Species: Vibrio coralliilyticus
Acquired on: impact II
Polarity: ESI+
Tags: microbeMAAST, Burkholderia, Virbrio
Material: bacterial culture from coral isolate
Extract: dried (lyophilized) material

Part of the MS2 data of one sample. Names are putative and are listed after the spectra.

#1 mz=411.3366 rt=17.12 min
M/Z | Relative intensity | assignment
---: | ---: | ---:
144.080 | 999 | C10H10N+
145.084 | 98 | 
161.106 | 104 | C10H13N2+
411.336 | 177 | C27H43N2O+ precursor
#2 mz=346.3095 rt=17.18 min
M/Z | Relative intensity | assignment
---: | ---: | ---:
79.054 | 32 | 
105.069 | 999 | C8H9+
106.073 | 65 | 
122.096 | 177 | C8H12N+
346.310 | 858 | C23H40NO+ precursor
#3 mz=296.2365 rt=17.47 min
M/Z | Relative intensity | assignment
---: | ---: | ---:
120.080 | 48 | C8H10N+
134.096 | 316 | C9H12N+
135.099 | 45 | 
148.111 | 171 | C10H14N+
210.127 | 177 | C15H16N+ (C6H14 lost)
296.237 | 999 | C21H30N+ precursor
#4 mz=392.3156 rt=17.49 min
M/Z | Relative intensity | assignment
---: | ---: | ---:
85.064 | 118 | C5H9O+
138.127 | 70 | C9H16N+
150.127 | 84 | C10H16N+
220.169 | 298 | C14H22NO+
221.171 | 43 | 
252.195 | 52 | C15H26NO2+
276.232 | 233 | C18H30NO+
308.258 | 426 | C19H34NO2+ (C5H8O lost)
309.263 | 93 | 
392.315 | 999 | C24H42NO3+ precursor
#5 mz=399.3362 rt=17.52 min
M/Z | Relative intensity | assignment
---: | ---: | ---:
144.080 | 999 | C10H10N+
145.083 | 85 | 
161.107 | 119 | C10H13N2+
399.337 | 194 | C26H43N2O+ precursor
#6 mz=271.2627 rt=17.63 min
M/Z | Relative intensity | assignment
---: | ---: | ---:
69.069 | 68 | C5H9+
71.086 | 90 | C5H11+
83.085 | 75 | C6H11+
85.101 | 109 | C6H13+
89.059 | 191 | 
95.085 | 89 | C7H11+
97.101 | 79 | C7H13+
103.075 | 174 | C5H11O2+
117.090 | 91 | C6H13O2+
271.263 | 999 | C17H35O2+ precursor
#7 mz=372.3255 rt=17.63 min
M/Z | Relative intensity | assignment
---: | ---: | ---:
105.069 | 999 | C8H9+
106.073 | 74 | 
122.096 | 169 | C8H12N+
372.326 | 743 | C25H42NO+ precursor
#8 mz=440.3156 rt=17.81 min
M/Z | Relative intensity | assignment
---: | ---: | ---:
85.064 | 70 | C5H9O+
105.069 | 670 | C8H9+
106.073 | 49 | 
186.128 | 70 | C13H16N+
198.127 | 41 | C14H16N+
324.231 | 164 | C22H30NO+
325.236 | 39 | 
356.258 | 383 | C23H34NO2+ (C5H8O lost)
357.262 | 83 | 
440.315 | 999 | C28H42NO3+ precursor
#9 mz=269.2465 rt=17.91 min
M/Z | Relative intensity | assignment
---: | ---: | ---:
81.069 | 377 | C6H9+
83.085 | 554 | C6H11+
93.069 | 418 | C7H9+
95.085 | 411 | C7H11+
97.101 | 390 | C7H13+
107.085 | 329 | C8H11+
121.101 | 408 | C9H13+
135.116 | 393 | C10H15+
219.210 | 999 | C16H27+ (CH6O2 lost)
237.221 | 789 | C16H29O+ (CH4O lost)
#10 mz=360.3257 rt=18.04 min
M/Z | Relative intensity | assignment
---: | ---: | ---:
79.053 | 31 | 
103.054 | 32 | C8H7+
105.069 | 999 | C8H9+
106.073 | 71 | 
122.096 | 137 | C8H12N+
360.325 | 555 | C24H42NO+ precursor
#11 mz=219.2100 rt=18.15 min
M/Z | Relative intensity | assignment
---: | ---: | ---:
79.054 | 209 | C6H7+
81.069 | 167 | C6H9+
93.069 | 316 | C7H9+
95.085 | 167 | C7H11+
107.085 | 182 | C8H11+
121.101 | 274 | C9H13+ (C7H14 lost)
135.116 | 290 | C10H15+ (C6H12 lost)
149.131 | 129 | C11H17+ (C5H10 lost)
163.148 | 112 | C12H19+ (C4H8 lost)
219.211 | 999 | C16H27+ precursor
#12 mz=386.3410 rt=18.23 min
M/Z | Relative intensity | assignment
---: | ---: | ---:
79.053 | 31 | 
103.054 | 30 | 
105.069 | 999 | C8H9+
106.073 | 81 | 
122.096 | 161 | C8H12N+
386.341 | 691 | C26H44NO+ precursor
#13 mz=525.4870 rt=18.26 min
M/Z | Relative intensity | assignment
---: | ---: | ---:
83.085 | 65 | C6H11+
97.101 | 70 | C7H13+
121.101 | 66 | C9H13+
135.117 | 84 | C10H15+
219.211 | 191 | C16H27+
237.221 | 250 | C16H29O+
257.247 | 999 | C16H33O2+
258.251 | 190 | 
269.246 | 343 | C17H33O2+
270.250 | 58 | 
#14 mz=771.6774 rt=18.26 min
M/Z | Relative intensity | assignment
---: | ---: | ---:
105.069 | 119 | C8H9+
115.086 | 46 | C5H11N2O+
122.096 | 252 | C8H12N+
362.269 | 74 | 
386.341 | 999 | C26H44NO+
387.344 | 241 | 
388.349 | 34 | 
#15 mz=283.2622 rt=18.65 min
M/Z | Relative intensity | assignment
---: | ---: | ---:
81.069 | 304 | C6H9+
83.085 | 432 | C6H11+
93.069 | 318 | C7H9+
95.085 | 366 | C7H11+
97.101 | 371 | C7H13+
107.085 | 299 | C8H11+
121.100 | 357 | C9H13+
135.116 | 400 | C10H15+
233.226 | 999 | C17H29+ (CH6O2 lost)
251.237 | 849 | C17H31O+ (CH4O lost)
#16 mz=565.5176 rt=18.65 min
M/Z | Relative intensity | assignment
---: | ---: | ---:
95.085 | 92 | C7H11+
97.101 | 112 | C7H13+
121.101 | 124 | C9H13+
135.116 | 150 | C10H15+
149.132 | 108 | C11H17+
233.226 | 385 | C17H29+
251.236 | 551 | C17H31O+
252.240 | 94 | 
283.262 | 999 | C18H35O2+
284.267 | 158 | 
#17 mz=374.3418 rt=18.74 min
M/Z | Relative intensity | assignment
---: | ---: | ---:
105.069 | 999 | C8H9+
106.073 | 74 | 
122.096 | 184 | C8H12N+
129.054 | 36 | 
374.341 | 704 | C25H44NO+ precursor
#18 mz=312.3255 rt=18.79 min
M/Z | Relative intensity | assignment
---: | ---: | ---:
74.060 | 26 | C3H8NO+
88.075 | 101 | C4H10NO+
102.091 | 61 | C5H12NO+
116.107 | 33 | C6H14NO+
312.325 | 999 | C20H42NO+ precursor
#19 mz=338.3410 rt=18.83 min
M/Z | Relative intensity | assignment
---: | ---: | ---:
69.069 | 75 | C5H9+
81.070 | 63 | C6H9+
83.085 | 152 | C6H11+
93.069 | 59 | C7H9+
95.085 | 83 | C7H11+
97.101 | 120 | C7H13+
100.075 | 66 | C5H10NO+
303.304 | 72 | C22H39+ (H2O + NH3 lost)
321.315 | 194 | C22H41O+ (NH3 lost)
338.341 | 999 | C22H44NO+ precursor
#20 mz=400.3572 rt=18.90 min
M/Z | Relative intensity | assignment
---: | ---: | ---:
79.054 | 50 | C6H7+
83.085 | 58 | C6H11+
95.085 | 40 | C7H11+
97.101 | 59 | C7H13+
105.069 | 999 | C8H9+
106.073 | 93 | 
122.096 | 217 | C8H12N+
338.342 | 163 | 
339.344 | 62 | 
400.357 | 795 | C27H46NO+ precursor

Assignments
1 (411.3366): Likely formula C27H42N2O ([M+H]+, ion C27H43N2O+). Likely class: Indoles and derivatives.
2 (346.3095): Likely formula C23H39NO ([M+H]+, ion C23H40NO+). Likely class: Fatty Acyls.
Candidates for C23H39NO [M+H]+, with the chance of each: N-(2-phenylethyl)pentadecanamide, CCCCCCCCCCCCCCC(=O)NCCc1ccccc1: 0.05; something else: 0.95
3 (296.2365): Likely formula C21H29N ([M+H]+, ion C21H30N+).
4 (392.3156): Composition C24H42NO3+; not identified further.
5 (399.3362): [M+H]+, C26H42N2O, CCCCCCCCCCCCCCCC(=O)NCCc1c[nH]c2ccccc12, N-Palmitoyltryptamine [level 2] Chain isomers are possible. Class: Organoheterocyclic compounds / Indoles and derivatives.
6 (271.2627): Composition C17H35O2+; not identified further. Likely class: Fatty Acyls.
7 (372.3255): Likely formula C25H41NO ([M+H]+, ion C25H42NO+). Likely class: Benzene and substituted derivatives.
8 (440.3156): Composition C28H42NO3+; not identified further.
9 (269.2465): Composition C17H33O2+; not identified further. Likely class: Fatty Acyls. May be an in-source fragment.
10 (360.3257): Neutral formula C24H41NO ([M+H]+); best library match C16 0 N-Acyl 2-phenylethylamine, SMILES C(CCCCCCCCCCCCCC)C(=O)NCCc1ccccc1. Chain, branch and double-bond positions are not determined. Belongs to Fatty Acyls.
11 (219.2100): Composition C16H27+; not identified further.
12 (386.3410): Composition C26H44NO+; not identified further.
13 (525.4870): Composition C33H65O4+; not identified further. Likely class: Fatty Acyls.
14 (771.6774): Composition C52H87N2O2+; not identified further.
15 (283.2622): Composition C18H35O2+; not identified further. Likely class: Fatty Acyls.
16 (565.5176): Composition C36H69O4+; not identified further. Likely class: Fatty Acyls.
17 (374.3418): Likely formula C25H43NO ([M+H]+, ion C25H44NO+). Likely class: Fatty Acyls.
18 (312.3255): Likely formula C20H41NO ([M+H]+, ion C20H42NO+). Likely class: Fatty Acyls.
Candidates for C20H41NO [M+H]+, with the chance of each: Icosanamide, CCCCCCCCCCCCCCCCCCCC(N)=O: 0.50; 3,7,11,15-tetramethylhexadecanamide, CC(C)CCCC(C)CCCC(C)CCCC(C)CC(N)=O: 0.04; something else: 0.46
19 (338.3410): Composition C22H44NO+; not identified further. Likely class: Fatty Acyls.
20 (400.3572): Likely formula C27H45NO ([M+H]+, ion C27H46NO+).
